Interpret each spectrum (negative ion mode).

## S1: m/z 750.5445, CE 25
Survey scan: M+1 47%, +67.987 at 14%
  140.011[23]
  196.038[16]
  205.196[14]
  259.243[74] (C19H31-)
  303.233[1000] (C20H31O2-)
  446.304[51] (C23H45NO5P-)
  464.314[142] (C23H47NO6P-)
  750.544[181] (C43H77NO7P- precursor)
Interpretation: Composition C43H77NO7P-; not identified further. Likely class: Glycerophospholipids. Eluted at 10.5 min.

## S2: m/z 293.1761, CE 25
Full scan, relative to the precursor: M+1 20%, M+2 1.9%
  193.159[61] (C13H21O-)
  220.146[193] (C14H20O2-•)
  221.154[696] (C14H21O2-)
  236.105[1000] (C13H16O4-•)
  246.295[15]
  249.185[35]
  253.047[16]
  293.176[217] (C17H25O4- precursor)
Interpretation: Composition C17H25O4-; not identified further. Eluted at 10.5 min.

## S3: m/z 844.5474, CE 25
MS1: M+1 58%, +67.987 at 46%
  112.985[28]
  170.184[24]
  245.734[24]
  281.249[196] (C18H33O2-)
  285.258[71] (C21H33-)
  293.249[72] (C19H33O2-)
  295.265[76] (C19H35O2-)
  329.249[1000] (C22H33O2-)
  357.276[25]
  368.088[25]
  446.305[59]
  464.315[101]
  466.258[26]
  714.585[29]
  776.560[417] (C45H79NO7P-)
  784.588[105]
Interpretation: Lipid PE O-40:6 (C45H80NO7P, [M-H+HCOONa]-); chains and positions are not fixed. Another ion of the same compound would help confirm this. Eluted at 10.5 min.

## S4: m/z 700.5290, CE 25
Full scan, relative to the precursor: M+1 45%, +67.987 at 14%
  140.011[10]
  196.038[12]
  253.217[106] (C16H29O2-)
  255.233[71] (C16H31O2-)
  281.249[1000] (C18H33O2-)
  418.274[29]
  436.283[78] (C21H43NO6P-)
  700.529[202] (C39H75NO7P- precursor)
Interpretation: Composition C39H75NO7P-; not identified further. Likely class: Glycerophospholipids. Eluted at 10.5 min.

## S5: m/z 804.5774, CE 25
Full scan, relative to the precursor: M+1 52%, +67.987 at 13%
  168.042[115] (C4H11NO4P-)
  255.233[458] (C16H31O2-)
  281.249[1000] (C18H33O2-)
  281.280[53]
  357.280[106] (C24H37O2-)
  480.310[38]
  744.576[410]
  804.584[60] (C43H83NO10P- precursor)
Interpretation: Lipid PC 34:1 (C42H82NO8P, [M+HCOO]-); chains and positions are not fixed. Eluted at 10.5 min.

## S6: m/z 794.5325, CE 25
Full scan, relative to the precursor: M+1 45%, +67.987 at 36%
  140.010[23]
  174.884[19]
  196.038[20]
  259.782[25]
  281.224[18]
  281.248[1000] (C18H33O2-)
  281.280[38]
  283.264[78] (C18H35O2-)
  286.941[21]
  305.250[48]
  307.264[111] (C20H35O2-)
  331.264[354] (C22H35O2-)
  333.280[52] (C22H37O2-)
  462.297[66] (C21H46NNaO6P-)
  480.306[31]
  664.639[24]
  695.403[24]
  726.425[14]
  726.544[375] (C41H77NO7P-)
Interpretation: Lipid PE O-36:3 (C41H78NO7P, [M-H+HCOONa]-); chains and positions are not fixed. Another ion of the same compound would help confirm this. Eluted at 10.5 min.

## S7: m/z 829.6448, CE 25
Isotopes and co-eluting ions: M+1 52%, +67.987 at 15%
  101.904[52]
  168.042[229] (C8H8O4-•)
  265.094[50]
  281.248[86] (C18H33O2-)
  297.276[51]
  761.508[62]
  769.624[1000] (C44H86N2O6P-)
Interpretation: SM 40:2;O2, C45H89N2O6P, [M+HCOO]-; sphingomyelin by its class-specific fragments. Eluted at 10.5 min.

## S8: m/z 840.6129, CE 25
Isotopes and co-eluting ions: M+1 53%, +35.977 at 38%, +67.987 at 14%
  233.740[99]
  282.252[147]
  303.233[1000] (C20H31O2-)
  305.248[324] (C20H33O2-)
  494.360[236] (C25H53NO6P-)
  580.565[160]
  580.650[250]
  678.638[88]
  736.976[87]
  767.695[111]
  780.590[481] (C45H83NO7P-)
  827.581[98]
Interpretation: Likely formula C46H86NO7P ([M+HCOO]-, ion C47H87NO9P-). Likely class: Glycerophospholipids. Eluted at 10.5 min.

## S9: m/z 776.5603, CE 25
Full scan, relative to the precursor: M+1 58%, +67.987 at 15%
  94.901[10]
  182.201[12]
  230.280[12]
  255.233[47] (C16H31O2-)
  269.250[13]
  285.260[56] (C21H33-)
  303.232[20]
  327.235[26]
  329.208[21]
  329.249[1000] (C22H33O2-)
  329.289[23]
  357.281[55] (C24H37O2-)
  357.319[12]
  446.303[56] (C23H45NO5P-)
  464.316[160] (C23H47NO6P-)
  524.208[10]
  716.549[23]
  776.560[210] (C45H79NO7P- precursor)
Interpretation: Composition C45H79NO7P-; not identified further. Likely class: Glycerophospholipids. Eluted at 10.5 min.

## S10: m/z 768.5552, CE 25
  79.943[28]
  83.869[28]
  140.043[26]
  148.990[28]
  253.217[110] (C16H29O2-)
  255.234[70] (C16H31O2-)
  281.249[1000] (C18H33O2-)
  283.264[179] (C18H35O2-)
  298.157[35]
  305.249[493] (C20H33O2-)
  436.285[41]
  651.161[36]
  700.531[414]
  768.546[83] (C43H79NO8P- precursor)
Interpretation: Likely formula C43H80NO8P ([M-H]-, ion C43H79NO8P-). Likely class: Glycerophospholipids. Eluted at 10.6 min.

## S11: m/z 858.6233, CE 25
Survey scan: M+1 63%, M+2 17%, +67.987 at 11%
  96.958[68]
  96.968[41]
  98.917[16]
  112.984[247]
  124.987[16]
  151.006[16]
  157.144[18]
  168.043[28]
  224.070[24]
  281.249[1000] (C18H33O2-)
  281.280[40]
  309.280[677] (C20H37O2-)
  506.325[35]
  534.358[31]
  798.601[390] (C45H85NO8P-)
Interpretation: [M+HCOO]- of PC 18:1_20:1, C46H88NO8P (rule-based lipid annotation). Eluted at 10.6 min.

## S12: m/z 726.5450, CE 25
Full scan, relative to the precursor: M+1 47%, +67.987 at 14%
  78.957[10]
  140.011[23]
  196.038[12]
  279.233[630] (C18H31O2-)
  281.216[17]
  281.249[1000] (C18H33O2-)
  307.264[219] (C20H35O2-)
  436.283[20]
  444.289[28]
  446.305[27]
  462.300[85] (C23H45NO6P-)
  464.314[54] (C23H47NO6P-)
  726.545[311] (C41H77NO7P- precursor)
Interpretation: Composition C41H77NO7P-; not identified further. Likely class: Glycerophospholipids. Eluted at 10.6 min.

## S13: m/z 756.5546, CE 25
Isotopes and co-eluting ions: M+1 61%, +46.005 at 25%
  150.920[111]
  267.229[114]
  279.233[644] (C18H31O2-)
  281.248[1000] (C18H33O2-)
  293.249[444] (C19H33O2-)
  295.263[330]
  356.012[99]
  580.587[219]
  580.676[226]
Interpretation: Likely formula C42H80NO8P ([M-H]-, ion C42H79NO8P-). Likely class: Glycerophospholipids. Eluted at 10.6 min.

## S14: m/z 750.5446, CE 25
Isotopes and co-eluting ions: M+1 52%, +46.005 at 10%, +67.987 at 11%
  100.062[11]
  140.011[15]
  173.965[11]
  196.038[14]
  205.196[25]
  259.243[64] (C19H31-)
  270.096[13]
  303.197[18]
  303.233[1000] (C20H31O2-)
  322.025[12]
  326.063[12]
  446.304[49] (C23H45NO5P-)
  464.315[170] (C23H47NO6P-)
  750.547[185] (C43H77NO7P- precursor)
Interpretation: Composition C43H77NO7P-; not identified further. Likely class: Glycerophospholipids. Eluted at 10.6 min.

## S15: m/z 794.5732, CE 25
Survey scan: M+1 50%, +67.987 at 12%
  140.011[76]
  177.928[24]
  196.037[44] (C5H11NO5P-)
  279.233[567] (C18H31O2-)
  281.248[253] (C18H33O2-)
  283.264[418] (C18H35O2-)
  291.866[25]
  307.263[55] (C20H35O2-)
  319.776[28]
  331.264[1000] (C22H35O2-)
  462.300[28]
  464.311[40]
  480.312[44]
  522.880[20]
  726.543[252] (C41H77NO7P-)
  794.566[197] (C45H81NO8P- precursor)
Interpretation: Head-group and chain ions give phosphatidylethanolamine: PE 18:0_22:4, C45H82NO8P, [M-H]-. Double-bond positions are not determined. Eluted at 10.6 min.

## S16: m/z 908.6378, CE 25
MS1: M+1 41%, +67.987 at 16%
  112.984[145]
  154.155[70]
  172.908[82]
  283.265[399] (C18H35O2-)
  357.280[1000] (C24H37O2-)
  802.771[85]
  848.617[399] (C49H87NO8P-)
Interpretation: phosphatidylcholine; PC 18:0_24:5; C50H90NO8P; [M+HCOO]-. Eluted at 10.6 min.

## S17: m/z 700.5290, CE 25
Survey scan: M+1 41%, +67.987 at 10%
  140.011[14]
  253.217[121] (C16H29O2-)
  255.233[98] (C16H31O2-)
  281.249[1000] (C18H33O2-)
  418.272[32]
  436.282[81] (C21H43NO6P-)
  523.924[11]
  529.937[10]
  559.023[10]
  608.835[12]
  700.528[178] (C39H75NO7P- precursor)
Interpretation: Likely formula C39H76NO7P ([M-H]-, ion C39H75NO7P-). Likely class: Glycerophospholipids. Eluted at 10.6 min.

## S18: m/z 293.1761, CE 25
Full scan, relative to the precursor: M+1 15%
  92.919[19]
  193.159[96] (C13H21O-)
  220.146[190] (C14H20O2-•)
  221.154[731] (C14H21O2-)
  236.081[48]
  236.105[1000] (C13H16O4-•)
  293.176[219] (C17H25O4- precursor)
Interpretation: Composition C17H25O4-; not identified further. Eluted at 10.6 min.

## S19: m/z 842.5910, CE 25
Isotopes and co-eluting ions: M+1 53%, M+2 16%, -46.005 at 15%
  78.958[257]
  85.065[52] (C5H9O-)
  86.972[56]
  96.968[65]
  152.995[485]
  177.847[52]
  281.248[418] (C18H33O2-)
  307.264[102] (C20H35O2-)
  333.283[75]
  337.311[1000] (C22H41O2-)
  365.345[66]
  392.480[56]
  417.241[188] (C21H38O6P-)
  473.303[639] (C25H46O6P-)
  491.310[266]
  731.841[64]
  755.558[613] (C43H80O8P-)
  782.602[112]
  842.584[128] (C46H85NO10P- precursor)
Interpretation: PS 18:1_22:1, C46H86NO10P, [M-H]-; phosphatidylserine by its class-specific fragments. Eluted at 10.7 min.

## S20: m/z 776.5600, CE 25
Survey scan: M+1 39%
  128.082[50]
  132.143[51]
  255.232[109]
  270.965[46]
  327.232[65] (C22H31O2-)
  329.249[1000] (C22H33O2-)
  357.280[63] (C24H37O2-)
  464.314[130] (C23H47NO6P-)
  559.711[58]
  716.552[88]
  776.563[232] (C45H79NO7P- precursor)
Interpretation: Likely formula C45H80NO7P ([M-H]-, ion C45H79NO7P-). Likely class: Glycerophospholipids. Eluted at 10.7 min.

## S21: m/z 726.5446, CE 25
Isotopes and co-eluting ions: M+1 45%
  140.011[23]
  196.038[14]
  279.233[1000] (C18H31O2-)
  281.248[364] (C18H33O2-)
  281.280[14]
  307.265[105] (C20H35O2-)
  446.304[32]
  462.298[23]
  464.315[86] (C23H47NO6P-)
  726.545[228] (C41H77NO7P- precursor)
Interpretation: Likely formula C41H78NO7P ([M-H]-, ion C41H77NO7P-). Likely class: Glycerophospholipids. Eluted at 10.7 min.

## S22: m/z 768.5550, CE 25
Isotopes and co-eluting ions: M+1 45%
  78.957[12]
  140.011[34]
  196.038[23]
  261.257[18]
  281.248[82] (C18H33O2-)
  283.264[325] (C18H35O2-)
  283.295[18]
  305.249[1000] (C20H33O2-)
  305.276[17]
  435.324[10]
  480.310[67] (C23H47NO7P-)
  700.527[16]
  732.719[10]
  740.815[11]
  768.554[135] (C43H79NO8P- precursor)
Interpretation: [M-H]- of PE 18:0_20:3, C43H80NO8P (rule-based lipid annotation). Double-bond positions are not determined. Eluted at 10.7 min.

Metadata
MS platform: Thermo Q Exactive Orbitrap
Preparation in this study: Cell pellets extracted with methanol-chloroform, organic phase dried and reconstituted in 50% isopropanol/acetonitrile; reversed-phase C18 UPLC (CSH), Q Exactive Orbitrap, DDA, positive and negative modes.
Run type: pooled QC
Method: negative ion mode
Sample: chromatography: Reversed phase; ACQUITY UPLC CSH C18 (150 x 2.1mm,1.7um); material: Renal cancer cells (RCC4); sample source: Renal cancer cells (RCC4) Factor Value[Ion
Study: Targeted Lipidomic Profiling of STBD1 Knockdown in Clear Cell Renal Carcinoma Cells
